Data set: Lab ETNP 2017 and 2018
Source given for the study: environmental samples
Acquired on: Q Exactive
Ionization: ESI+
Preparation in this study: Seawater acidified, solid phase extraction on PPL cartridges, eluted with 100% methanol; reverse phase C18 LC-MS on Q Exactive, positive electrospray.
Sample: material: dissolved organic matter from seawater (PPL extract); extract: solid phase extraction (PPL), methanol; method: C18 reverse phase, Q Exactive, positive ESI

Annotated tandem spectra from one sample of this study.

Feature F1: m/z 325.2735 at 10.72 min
81.0700,32% (C6H9+);
83.0856,25% (C6H11+);
85.0648,11% (C5H9O+);
93.0698,14% (C7H9+);
95.0855,67% (C7H11+);
97.1011,18% (C7H13+);
107.0855,31% (C8H11+);
109.1011,87% (C8H13+);
111.0804,21% (C7H11O+);
111.1167,12% (C8H15+);
119.0854,12% (C9H11+);
121.1011,34%;
123.0804,13%;
123.1167,48% (C9H15+);
125.0960,14% (C8H13O+);
133.1011,11% (C10H13+ (loss of C10H24O3));
135.1167,27% (C10H15+ (loss of C10H22O3));
137.0961,24%;
137.1324,33% (C10H17+ (loss of C10H20O3));
139.1116,14% (C9H15O+ (loss of C11H22O2));
147.1167,11% (C11H15+ (loss of C9H22O3));
149.1324,26% (C11H17+ (loss of C9H20O3));
151.1118,11% (C10H15O+ (loss of C10H22O2));
151.1480,15% (C11H19+ (loss of C9H18O3));
161.1324,12% (C12H17+ (loss of C8H20O3));
163.1480,18% (C12H19+ (loss of C8H18O3));
165.1273,13% (C11H17O+ (loss of C9H20O2));
165.1637,9%;
175.1480,9% (C13H19+ (loss of C7H18O3));
177.1637,23% (C13H21+ (loss of C7H16O3));
179.1429,9% (C12H19O+ (loss of C8H18O2));
271.2420,9%;
289.2523,17% (C20H33O+ (loss of 2 H2O));
293.2109,14%;
307.2628,100% (C20H35O2+ (loss of H2O));
325.2718,12% (C20H37O3+ (precursor))
What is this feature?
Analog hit: FA 20:2 | [M+H]+ | delta +15.9949 | +O. Ion C20H37O3+, neutral C20H36O3. The scaffold is a hypothesis.

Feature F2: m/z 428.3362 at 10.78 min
81.0700,36% (C6H9+);
83.0856,34% (C6H11+);
93.0698,17% (C7H9+);
95.0855,76% (C7H11+);
97.0648,20% (C6H9O+);
97.1011,26% (C7H13+);
99.0440,15% (C5H7O2+);
107.0855,36% (C8H11+);
109.0648,21% (C7H9O+);
109.1011,100% (C8H13+);
111.0804,18% (C7H11O+);
111.1167,16% (C8H15+);
113.0596,20% (C6H9O2+);
114.0913,26%;
117.0546,27% (C5H9O3+);
119.0855,21% (C9H11+);
121.1011,45%;
123.0804,33%;
123.1167,76% (C9H15+);
125.0960,16% (C8H13O+);
133.1011,21% (C10H13+);
135.1167,30% (C10H15+);
137.0960,34%;
137.1323,25% (C10H17+);
147.1168,14% (C11H15+);
149.1324,32% (C11H17+);
151.1480,22% (C11H19+);
161.1325,16% (C12H17+);
163.1481,21% (C12H19+);
175.1479,15% (C13H19+);
191.1791,15% (C14H23+);
333.2784,21% (C22H37O2+ (loss of C2H9NO3));
343.2630,22% (C23H35O2+ (loss of CH11NO3));
361.2737,82% (C23H37O3+ (loss of CH9NO2));
375.3261,20%;
379.2846,36% (C23H39O4+ (loss of CH7NO))
Identity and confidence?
The ion is C24H46NO5+.

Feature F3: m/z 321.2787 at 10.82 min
81.0700,31% (C6H9+);
83.0856,24% (C6H11+);
93.0699,14% (C7H9+);
95.0855,79% (C7H11+);
97.0648,13% (C6H9O+);
97.1012,13% (C7H13+);
107.0855,40% (C8H11+);
109.0647,27% (C7H9O+);
109.1011,100% (C8H13+);
111.0440,12% (C6H7O2+);
111.0804,18% (C7H11O+);
111.1167,11% (C8H15+);
119.0854,15% (C9H11+);
121.1011,52%;
123.0804,24%;
123.1167,46% (C9H15+ (loss of C12H22O2));
125.0961,15% (C8H13O+ (loss of C13H24O));
133.1011,16% (C10H13+ (loss of C11H24O2));
135.1166,27% (C10H15+ (loss of C11H22O2));
137.0960,36%;
137.1325,14% (C10H17+ (loss of C11H20O2));
139.1118,18% (C9H15O+ (loss of C12H22O));
147.1169,15% (C11H15+ (loss of C10H22O2));
149.1325,25% (C11H17+ (loss of C10H20O2));
151.1118,13% (C10H15O+ (loss of C11H22O));
151.1480,19% (C11H19+ (loss of C10H18O2));
159.1169,12% (C12H15+ (loss of C9H22O2));
161.1325,11% (C12H17+ (loss of C9H20O2));
163.1482,17% (C12H19+ (loss of C9H18O2));
173.1324,11% (C13H17+ (loss of C8H20O2));
175.1481,10% (C13H19+ (loss of C8H18O2));
177.1638,10% (C13H21+ (loss of C8H16O2));
185.1325,14%;
279.2318,20% (C18H31O2+ (loss of C3H6));
303.2318,18%;
321.2788,47% (C21H37O2+ (precursor))
Identity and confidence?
The ion is C21H37O2+.

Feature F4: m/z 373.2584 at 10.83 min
81.0700,11% (C6H9+);
83.0492,21% (C5H7O+);
83.0856,10% (C6H11+);
93.0698,6% (C7H9+);
95.0855,16% (C7H11+);
97.0647,17% (C6H9O+);
97.1011,8% (C7H13+);
101.0597,29% (C5H9O2+);
107.0855,13% (C8H11+);
109.1012,16% (C8H13+);
111.0440,100% (C6H7O2+);
111.0804,7% (C7H11O+);
115.0753,62% (C6H11O2+);
121.1011,14%;
123.0803,5%;
123.1166,9% (C9H15+);
125.0962,5% (C8H13O+);
129.0545,76% (C6H9O3+);
133.1009,4% (C10H13+);
135.1168,10% (C10H15+);
137.0961,4%;
143.0702,43% (C7H11O3+);
147.0651,18% (C6H11O4+);
149.1323,5% (C11H17+);
161.0808,55% (C7H13O4+);
163.1480,24% (C12H19+);
181.1586,19% (C12H21O+ (loss of C8H16O5));
213.1850,8% (C13H25O2+ (loss of C7H12O4));
291.2308,7% (C19H31O2+ (loss of CH6O4));
306.2506,6%;
324.2614,8%
What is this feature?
Likely formula C20H36O6 ([M+H]+, ion C20H37O6+). Class: Fatty Acyls.

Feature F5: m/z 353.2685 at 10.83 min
81.0700,34% (C6H9+);
83.0856,27% (C6H11+);
93.0699,12% (C7H9+);
95.0855,100% (C7H11+);
97.1012,18% (C7H13+);
107.0855,29% (C8H11+);
109.0648,10% (C7H9O+);
109.1012,84% (C8H13+);
111.0440,16% (C6H7O2+);
111.0804,12% (C7H11O+);
111.1168,14% (C8H15+);
119.0855,11% (C9H11+);
121.1011,33%;
123.0803,14%;
123.1167,44% (C9H15+);
125.0961,15%;
133.1011,12% (C10H13+);
135.1167,38% (C10H15+);
137.0961,16%;
137.1324,21% (C10H17+);
139.1117,10%;
147.1168,10% (C11H15+);
149.1325,20% (C11H17+);
151.1117,17% (C10H15O+);
151.1480,19% (C11H19+);
153.1272,13%;
161.1325,9% (C12H17+ (loss of C9H20O4));
163.1480,10% (C12H19+ (loss of C9H18O4));
175.1481,13% (C13H19+ (loss of C8H18O4));
177.1637,19% (C13H21+ (loss of C8H16O4));
191.1431,9%;
191.1792,19% (C14H23+ (loss of C7H14O4));
209.1535,17%;
303.2317,40%;
321.2424,52%;
335.2951,13%
Best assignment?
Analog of FA 20:2; mass difference +43.9898, +CO2. So [M+H]+ of C21H36O4. The formula is firmer than the structure.

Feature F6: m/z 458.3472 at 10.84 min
81.0700,39% (C6H9+);
83.0856,36% (C6H11+);
93.0699,19% (C7H9+);
95.0855,70% (C7H11+);
97.0648,27% (C6H9O+);
97.1012,19% (C7H13+);
99.0440,16% (C5H7O2+);
99.0803,19% (C6H11O+);
107.0855,39% (C8H11+);
109.0647,22% (C7H9O+);
109.1011,100% (C8H13+);
111.0804,27% (C7H11O+);
111.1168,17% (C8H15+);
113.0596,28% (C6H9O2+);
119.0855,20% (C9H11+);
121.1011,46%;
123.0803,44%;
123.1167,54% (C9H15+);
125.0959,21% (C8H13O+);
133.1012,19% (C10H13+);
135.1167,29% (C10H15+);
137.0961,25%;
137.1324,21% (C10H17+);
139.1116,16% (C9H15O+);
141.0909,17% (C8H13O2+);
147.1167,15% (C11H15+);
149.1324,24% (C11H17+);
151.1482,14% (C11H19+);
155.1066,16% (C9H15O2+);
161.1324,16% (C12H17+);
163.1479,18% (C12H19+);
175.1480,19% (C13H19+);
237.1846,22% (C15H25O2+);
331.2631,18% (C22H35O2+ (loss of C3H13NO4));
359.2581,20% (C23H35O3+ (loss of C2H13NO3));
391.2805,23%
Annotation?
Likely formula C25H44O6 ([M+NH4]+, ion C25H48NO6+).

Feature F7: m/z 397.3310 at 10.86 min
81.0700,23% (C6H9+);
83.0856,20% (C6H11+);
85.0647,7% (C5H9O+);
93.0698,7% (C7H9+);
95.0854,51% (C7H11+);
97.0647,6% (C6H9O+);
97.1012,15% (C7H13+);
107.0855,16% (C8H11+);
109.0647,6% (C7H9O+);
109.1011,100% (C8H13+);
111.0804,7% (C7H11O+);
111.1167,13% (C8H15+);
113.0594,5%;
119.0855,6% (C9H11+);
121.1011,20%;
123.0804,11%;
123.1167,39% (C9H15+);
125.0961,9%;
127.1117,8%;
133.1010,7% (C10H13+);
135.1168,14% (C10H15+);
137.0961,7%;
137.1324,19% (C10H17+);
143.1065,7%;
147.1166,6% (C11H15+);
149.1325,16% (C11H17+);
151.1480,33% (C11H19+);
161.1323,5% (C12H17+);
163.1481,9% (C12H19+);
165.1638,5%;
171.1016,5% (C9H15O3+);
177.1640,6% (C13H21+);
191.1793,13% (C14H23+);
333.3147,6%;
361.3108,7% (C24H41O2+ (loss of 2 H2O));
379.3213,8% (C24H43O3+ (loss of H2O))
Which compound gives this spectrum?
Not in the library, but it fragments like FA 20:2 offset by +88.0524 = +C4H8O2. Ion C24H45O4+, neutral C24H44O4. Treat the relationship as a lead only.

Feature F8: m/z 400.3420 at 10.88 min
81.0700,32% (C6H9+);
83.0856,41% (C6H11+);
93.0698,11% (C7H9+);
95.0854,71% (C7H11+);
97.0647,14% (C6H9O+);
97.1012,16% (C7H13+);
99.0440,22% (C5H7O2+);
99.0804,9% (C6H11O+);
101.0596,9% (C5H9O2+);
107.0855,29% (C8H11+);
109.1011,100% (C8H13+);
111.0803,10% (C7H11O+);
111.1167,11% (C8H15+);
119.0854,12% (C9H11+);
121.1011,34%;
123.0803,16%;
123.1167,62% (C9H15+);
125.0960,12% (C8H13O+);
127.1115,10% (C8H15O+);
133.1010,20% (C10H13+);
135.1167,35% (C10H15+);
137.0961,10%;
137.1324,34% (C10H17+);
141.0908,9% (C8H13O2+);
147.1167,9% (C11H15+);
149.1324,35% (C11H17+);
151.1481,26% (C11H19+);
163.1479,17% (C12H19+);
165.1273,10% (C11H17O+);
175.1480,17% (C13H19+);
177.1636,24% (C13H21+);
191.1793,15% (C14H23+);
305.2830,17% (C21H37O+ (loss of C2H9NO3));
315.2681,12% (C22H35O+ (loss of CH11NO3));
333.2785,74% (C22H37O2+ (loss of CH9NO2));
351.2894,33% (C22H39O3+ (loss of CH7NO))
What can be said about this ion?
Likely formula C23H42O4 ([M+NH4]+, ion C23H46NO4+).

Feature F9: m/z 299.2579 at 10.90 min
81.0700,36% (C6H9+);
83.0856,39% (C6H11+);
85.0649,8% (C5H9O+);
93.0698,10% (C7H9+);
95.0855,62% (C7H11+);
97.0648,11% (C6H9O+);
97.1011,43% (C7H13+);
107.0855,20% (C8H11+ (loss of C10H24O3));
109.1012,100% (C8H13+ (loss of C10H22O3));
111.0804,9% (C7H11O+ (loss of C11H24O2));
111.1168,44% (C8H15+ (loss of C10H20O3));
115.0753,9% (C6H11O2+ (loss of C12H24O));
119.0855,10% (C9H11+ (loss of C9H24O3));
121.1011,23%;
123.0804,13%;
123.1167,53% (C9H15+ (loss of C9H20O3));
125.0960,13% (C8H13O+ (loss of C10H22O2));
125.1325,9% (C9H17+ (loss of C9H18O3));
129.0910,7% (C7H13O2+ (loss of C11H22O));
133.1012,11% (C10H13+ (loss of C8H22O3));
135.1167,24% (C10H15+ (loss of C8H20O3));
137.0958,8%;
137.1324,29% (C10H17+ (loss of C8H18O3));
139.1117,12% (C9H15O+ (loss of C9H20O2));
141.0908,15% (C8H13O2+ (loss of C10H22O));
147.1167,13% (C11H15+ (loss of C7H20O3));
149.1325,19% (C11H17+ (loss of C7H18O3));
151.1481,11% (C11H19+ (loss of C7H16O3));
153.1275,7% (C10H17O+ (loss of C8H18O2));
161.1325,14% (C12H17+ (loss of C6H18O3));
165.1274,10%;
175.1480,12%;
179.1427,10%;
193.1591,7%;
231.2109,14%;
249.2209,10%
Annotation?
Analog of FA 18:2; mass difference +18.0106, +H2O. That gives C18H35O3+. The link is tentative.

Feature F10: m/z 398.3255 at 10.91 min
81.0700,25% (C6H9+);
83.0856,46% (C6H11+);
85.0649,11% (C5H9O+);
93.0699,12% (C7H9+);
95.0855,62% (C7H11+);
97.0648,20% (C6H9O+);
97.1011,14% (C7H13+);
99.0440,45% (C5H7O2+);
99.0805,12% (C6H11O+);
101.0597,13% (C5H9O2+);
107.0855,30% (C8H11+);
109.1012,100% (C8H13+);
110.1042,9%;
111.0803,11% (C7H11O+);
111.1168,11% (C8H15+);
115.0753,7% (C6H11O2+);
119.0855,10% (C9H11+);
121.1011,32%;
123.0803,27%;
123.1167,43% (C9H15+);
125.0963,9% (C8H13O+);
127.1117,8% (C8H15O+);
133.1009,7% (C10H13+);
135.1168,32% (C10H15+);
137.1324,15% (C10H17+);
139.0755,8% (C8H11O2+);
141.0908,14% (C8H13O2+);
147.1168,8% (C11H15+);
149.1324,32% (C11H17+);
151.1480,18% (C11H19+);
157.0860,12% (C8H13O3+);
163.1481,13% (C12H19+);
165.1639,8% (C12H21+);
177.1635,10% (C13H21+);
191.1791,8% (C14H23+);
305.2471,19% (C20H33O2+ (loss of C3H11NO2))
Identity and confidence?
Likely formula C23H40O4 ([M+NH4]+, ion C23H44NO4+).

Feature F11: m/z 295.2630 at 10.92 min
81.0700,35% (C6H9+);
83.0856,28% (C6H11+);
85.0648,25% (C5H9O+);
93.0699,16% (C7H9+);
95.0855,69% (C7H11+);
97.0647,9% (C6H9O+ (loss of C13H26O));
97.1011,22% (C7H13+ (loss of C12H22O2));
99.0804,8% (C6H11O+ (loss of C13H24O));
105.0698,10% (C8H9+ (loss of C11H26O2));
107.0854,27% (C8H11+ (loss of C11H24O2));
109.0647,10% (C7H9O+ (loss of C12H26O));
109.1012,100% (C8H13+ (loss of C11H22O2));
111.0803,8% (C7H11O+ (loss of C12H24O));
111.1168,12% (C8H15+ (loss of C11H20O2));
113.0959,6% (C7H13O+ (loss of C12H22O));
119.0854,16% (C9H11+ (loss of C10H24O2));
121.1011,27%;
123.0804,21%;
123.1167,52% (C9H15+ (loss of C10H20O2));
125.0960,8% (C8H13O+ (loss of C11H22O));
127.1113,6% (C8H15O+ (loss of C11H20O));
133.1011,12% (C10H13+ (loss of C9H22O2));
135.1167,25% (C10H15+ (loss of C9H20O2));
137.0958,10%;
137.1324,24% (C10H17+ (loss of C9H18O2));
147.1165,9% (C11H15+ (loss of C8H20O2));
149.1324,22% (C11H17+ (loss of C8H18O2));
151.1480,11% (C11H19+ (loss of C8H16O2));
153.1275,6% (C10H17O+ (loss of C9H18O));
161.1325,9% (C12H17+ (loss of C7H18O2));
163.1480,14% (C12H19+ (loss of C7H16O2));
175.1477,8%;
235.2056,10% (C16H27O+ (loss of C3H8O));
263.2006,15%;
277.2166,10%;
295.2628,7% (C19H35O2+ (precursor))
Identity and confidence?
Likely formula C19H34O2 ([M+H]+, ion C19H35O2+).

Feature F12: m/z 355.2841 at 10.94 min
81.0700,35% (C6H9+);
83.0856,27% (C6H11+);
93.0698,14% (C7H9+);
95.0855,69% (C7H11+);
97.0647,9% (C6H9O+);
97.1011,24% (C7H13+);
107.0854,31% (C8H11+);
109.1011,81% (C8H13+);
111.0804,28% (C7H11O+);
111.1167,18% (C8H15+);
119.0854,12% (C9H11+);
121.1011,37%;
123.0804,13%;
123.1167,38% (C9H15+);
125.0960,13% (C8H13O+);
133.1012,11% (C10H13+);
135.1167,30% (C10H15+);
137.0960,26%;
137.1323,13% (C10H17+);
139.1116,11% (C9H15O+);
147.1167,12% (C11H15+);
149.1324,26% (C11H17+);
151.1116,15% (C10H15O+);
155.1065,10% (C9H15O2+);
161.1324,15% (C12H17+ (loss of C9H22O4));
163.1480,23% (C12H19+ (loss of C9H20O4));
165.1272,15% (C11H17O+ (loss of C10H22O3));
175.1480,15% (C13H19+ (loss of C8H20O4));
177.1637,20% (C13H21+ (loss of C8H18O4));
179.1429,25% (C12H19O+ (loss of C9H20O3));
193.1586,18% (C13H21O+ (loss of C8H18O3));
277.2524,10% (C19H33O+ (loss of C2H6O3));
287.2368,21% (C20H31O+ (loss of CH8O3));
305.2473,100% (C20H33O2+ (loss of CH6O2));
341.2683,11% (C20H37O4+ (loss of CH2));
355.2826,20% (C21H39O4+ (precursor))
What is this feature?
Likely formula C21H38O4 ([M+H]+, ion C21H39O4+).

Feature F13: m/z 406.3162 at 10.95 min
81.0700,10% (C6H9+);
83.0856,8% (C6H11+);
85.0648,14% (C5H9O+);
93.0698,4% (C7H9+);
95.0491,30% (C6H7O+);
95.0855,9% (C7H11+);
97.0648,5% (C6H9O+);
97.1011,6% (C7H13+);
107.0855,8% (C8H11+);
109.1012,8% (C8H13+);
111.0804,5% (C7H11O+);
112.0756,4%;
113.0596,58% (C6H9O2+);
121.1011,8%;
127.0753,100% (C7H11O2+);
131.0702,15% (C6H11O3+);
145.0859,29% (C7H13O3+);
163.1481,32% (C12H19+);
181.1586,25% (C12H21O+);
213.1848,17% (C13H25O2+ (loss of C8H19NO4));
293.2111,39% (C18H29O3+ (loss of C3H15NO3));
325.2373,58% (C19H33O4+ (loss of C2H11NO2));
342.2629,5% (C19H36NO4+ (loss of C2H8O2))
Which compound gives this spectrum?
Likely formula C21H40O6 ([M+NH4]+, ion C21H44NO6+). Class: Fatty Acyls.

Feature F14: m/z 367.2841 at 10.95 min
81.0700,14% (C6H9+);
83.0856,12% (C6H11+);
93.0698,5% (C7H9+);
95.0855,27% (C7H11+);
97.0648,6% (C6H9O+);
97.1011,7% (C7H13+);
107.0855,13% (C8H11+);
109.1012,100% (C8H13+);
111.0440,12% (C6H7O2+);
111.0803,4% (C7H11O+);
111.1168,5% (C8H15+);
119.0855,6% (C9H11+);
121.1011,17%;
123.0804,8%;
123.1168,19% (C9H15+);
125.0960,5% (C8H13O+);
133.1011,7% (C10H13+);
135.1168,12% (C10H15+);
137.0960,6%;
137.1324,7% (C10H17+);
147.1167,6% (C11H15+);
149.1324,11% (C11H17+);
151.1115,4% (C10H15O+);
151.1481,4% (C11H19+);
153.0909,4% (C9H13O2+);
161.1326,5% (C12H17+);
163.1481,6% (C12H19+);
175.1479,4% (C13H19+ (loss of C9H20O4));
189.1636,14% (C14H21+ (loss of C8H18O4));
191.1430,5% (C13H19O+ (loss of C9H20O3));
191.1793,7% (C14H23+ (loss of C8H16O4));
209.1535,9% (C13H21O2+ (loss of C9H18O2));
317.2475,17% (C21H33O2+ (loss of CH6O2));
335.2580,11% (C21H35O3+ (loss of CH4O));
349.3105,5%;
353.2684,9% (C21H37O4+ (loss of CH2))
Identity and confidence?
The ion is C22H39O4+.

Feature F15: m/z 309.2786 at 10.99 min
81.0700,16% (C6H9+);
83.0856,17% (C6H11+);
85.0648,34% (C5H9O+);
93.0698,6% (C7H9+);
95.0855,40% (C7H11+);
97.1012,9% (C7H13+);
107.0855,15% (C8H11+);
109.1012,100% (C8H13+);
111.1168,6% (C8H15+ (loss of C12H22O2));
121.1011,14%;
123.0804,5%;
123.1167,34% (C9H15+ (loss of C11H22O2));
127.1116,7% (C8H15O+ (loss of C12H22O));
133.1012,4% (C10H13+ (loss of C10H24O2));
135.1168,11% (C10H15+ (loss of C10H22O2));
137.1324,16% (C10H17+ (loss of C10H20O2));
149.1324,25% (C11H17+ (loss of C9H20O2));
151.1481,23% (C11H19+ (loss of C9H18O2));
163.1481,8% (C12H19+ (loss of C8H18O2));
177.1637,9% (C13H21+ (loss of C7H16O2));
233.2263,5% (C17H29+ (loss of C3H8O2));
277.2160,5%
Best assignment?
Likely formula C20H36O2 ([M+H]+, ion C20H37O2+).

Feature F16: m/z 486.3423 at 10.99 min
81.0700,32% (C6H9+);
83.0856,29% (C6H11+);
93.0698,21% (C7H9+);
95.0855,63% (C7H11+);
97.0647,28% (C6H9O+);
97.1012,18% (C7H13+);
99.0439,16% (C5H7O2+);
99.0805,23% (C6H11O+);
107.0854,34% (C8H11+);
109.0647,29% (C7H9O+);
109.1012,77% (C8H13+);
111.0804,27% (C7H11O+);
111.1167,15% (C8H15+);
113.0596,32% (C6H9O2+);
115.0754,14% (C6H11O2+);
117.0545,100% (C5H9O3+);
119.0855,20% (C9H11+);
121.0648,17% (C8H9O+);
121.1011,43%;
123.0804,52%;
123.1167,55% (C9H15+);
125.0960,23% (C8H13O+);
133.1010,19% (C10H13+);
135.1167,29% (C10H15+);
137.0960,21%;
137.1326,18% (C10H17+);
139.0754,14% (C8H11O2+);
139.1116,17% (C9H15O+);
147.1169,15% (C11H15+);
149.1324,22% (C11H17+);
151.1116,14% (C10H15O+);
151.1479,14% (C11H19+);
153.0911,13% (C9H13O2+);
155.1064,13% (C9H15O2+);
163.1480,16% (C12H19+);
165.0910,14% (C10H13O2+)
Best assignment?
The ion is C26H48NO7+.

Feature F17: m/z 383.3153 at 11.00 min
81.0699,55% (C6H9+);
83.0856,34% (C6H11+);
85.0649,13% (C5H9O+);
93.0699,29% (C7H9+);
95.0854,95% (C7H11+);
97.0647,20% (C6H9O+);
97.1012,26% (C7H13+);
105.0697,13% (C8H9+);
107.0855,49% (C8H11+);
109.0648,12% (C7H9O+);
109.1012,100% (C8H13+);
111.0803,22% (C7H11O+);
111.1165,18% (C8H15+);
119.0854,20% (C9H11+);
121.1011,55%;
123.0804,30%;
123.1166,60% (C9H15+);
125.0961,26% (C8H13O+);
133.1009,20% (C10H13+);
135.1167,48% (C10H15+);
137.0961,18%;
137.1325,23% (C10H17+);
139.1115,16% (C9H15O+);
147.1167,22% (C11H15+);
149.1324,43% (C11H17+);
151.1120,16% (C10H15O+);
151.1481,16% (C11H19+);
161.1325,19% (C12H17+);
163.1480,34% (C12H19+);
175.1472,13% (C13H19+);
177.1635,17% (C13H21+);
179.1430,13% (C12H19O+);
191.1793,13% (C14H23+ (loss of C9H20O4));
319.2631,33% (C21H35O2+ (loss of C2H8O2));
333.2777,25% (C22H37O2+ (loss of CH6O2));
351.2884,24% (C22H39O3+ (loss of CH4O))
What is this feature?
The ion is C23H43O4+.

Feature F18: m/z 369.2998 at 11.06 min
81.0699,29% (C6H9+);
83.0856,24% (C6H11+);
93.0698,12% (C7H9+);
95.0854,56% (C7H11+);
97.0647,14% (C6H9O+);
97.1011,24% (C7H13+);
107.0855,24% (C8H11+);
109.1011,97% (C8H13+);
111.0804,38% (C7H11O+);
111.1167,18% (C8H15+);
119.0854,11% (C9H11+);
121.1011,37%;
123.0802,14%;
123.1167,38% (C9H15+);
125.0960,14% (C8H13O+);
133.1010,10% (C10H13+);
135.1167,27% (C10H15+);
137.0960,30%;
137.1323,17% (C10H17+);
139.1114,12% (C9H15O+);
147.1167,12% (C11H15+);
149.1325,22% (C11H17+);
151.1115,11% (C10H15O+);
155.1065,10% (C9H15O2+);
161.1322,11% (C12H17+);
163.1480,25% (C12H19+);
165.1271,9% (C11H17O+);
175.1482,10% (C13H19+ (loss of C9H22O4));
177.1638,11% (C13H21+ (loss of C9H20O4));
179.1427,14% (C12H19O+ (loss of C10H22O3));
189.1637,12% (C14H21+ (loss of C8H20O4));
193.1584,25% (C13H21O+ (loss of C9H20O3));
207.1740,10% (C14H23O+ (loss of C8H18O3));
291.2676,17% (C20H35O+ (loss of C2H6O3));
301.2522,17% (C21H33O+ (loss of CH8O3));
319.2629,100% (C21H35O2+ (loss of CH6O2))
Identity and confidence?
The ion is C22H41O4+. Class: Fatty Acyls.
